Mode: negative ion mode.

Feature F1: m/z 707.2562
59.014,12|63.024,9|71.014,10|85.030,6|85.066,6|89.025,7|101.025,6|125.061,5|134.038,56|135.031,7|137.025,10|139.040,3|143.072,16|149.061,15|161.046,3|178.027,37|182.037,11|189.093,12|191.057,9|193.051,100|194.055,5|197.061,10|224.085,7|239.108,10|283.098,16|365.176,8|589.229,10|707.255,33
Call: C34H43O16-; most likely C34H44O16 as [M-H]-. No structure assigned. (p = 0.81). Energy setting: 27.5.
Annotated peaks: 707.255: C34H43O16- (precursor); 589.229: C30H37O12- (loss of C4H6O4); 365.176: C23H25O4-; 283.098: C17H15O4-; 239.108: C16H15O2-; 197.061: C13H9O2-; 193.051: C10H9O4-; 191.057: C7H11O6-; 189.093: C12H13O2-; 178.027: C9H6O4-•; 149.061: C9H9O2-; 143.072: C7H11O3-; 137.025: C7H5O3-; 135.031: C4H7O5-; 134.038: C8H6O2-•; 125.061: C7H9O2-; 101.025: C4H5O3-; 89.025: C3H5O3-; 85.066: C5H9O-; 85.030: C4H5O2-; 71.014: C3H3O2-; 63.024: C5H3-; 59.014: C2H3O2-

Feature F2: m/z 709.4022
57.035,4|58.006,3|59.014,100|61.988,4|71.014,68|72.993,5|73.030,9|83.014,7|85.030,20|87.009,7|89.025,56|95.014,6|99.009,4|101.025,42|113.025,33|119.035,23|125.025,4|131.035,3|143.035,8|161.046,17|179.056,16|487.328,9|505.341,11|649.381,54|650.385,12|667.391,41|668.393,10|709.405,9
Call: Ion formula C34H61O15-; adduct and structure open. (p = 0.99). Energy setting: 27.5.
Annotated peaks: 709.405: C34H61O15- (precursor); 667.391: C32H59O14- (loss of C2H2O); 649.381: C32H57O13- (loss of C2H4O2); 505.341: C26H49O9-; 487.328: C26H47O8-; 179.056: C6H11O6-; 161.046: C6H9O5-; 143.035: C6H7O4-; 119.035: C4H7O4-; 113.025: C5H5O3-; 101.025: C4H5O3-; 99.009: C4H3O3-; 95.014: C5H3O2-; 89.025: C3H5O3-; 87.009: C3H3O3-; 85.030: C4H5O2-; 83.014: C4H3O2-; 73.030: C3H5O2-; 72.993: C2HO3-; 71.014: C3H3O2-; 59.014: C2H3O2-

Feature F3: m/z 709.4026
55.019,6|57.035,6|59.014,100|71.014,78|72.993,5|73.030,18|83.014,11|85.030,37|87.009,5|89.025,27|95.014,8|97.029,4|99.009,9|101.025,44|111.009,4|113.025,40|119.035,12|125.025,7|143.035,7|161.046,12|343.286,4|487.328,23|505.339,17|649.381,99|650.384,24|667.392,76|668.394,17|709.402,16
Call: Ion formula C34H61O15-; adduct and structure open. (p = 0.99). Energy setting: 27.5.
Annotated peaks: 709.402: C34H61O15- (precursor); 667.392: C32H59O14- (loss of C2H2O); 649.381: C32H57O13- (loss of C2H4O2); 505.339: C26H49O9-; 487.328: C26H47O8-; 343.286: C20H39O4-; 161.046: C6H9O5-; 143.035: C6H7O4-; 125.025: C6H5O3-; 119.035: C4H7O4-; 113.025: C5H5O3-; 101.025: C4H5O3-; 99.009: C4H3O3-; 95.014: C5H3O2-; 89.025: C3H5O3-; 87.009: C3H3O3-; 85.030: C4H5O2-; 83.014: C4H3O2-; 73.030: C3H5O2-; 72.993: C2HO3-; 71.014: C3H3O2-; 59.014: C2H3O2-; 57.035: C3H5O-; 55.019: C3H3O-

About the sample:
Source given for the study: Platycodon grandiflorus
MS platform: Q Exactive
Project: Reference metabolome of Platycodon grandiflorus, several tissues, redundant spectra removed
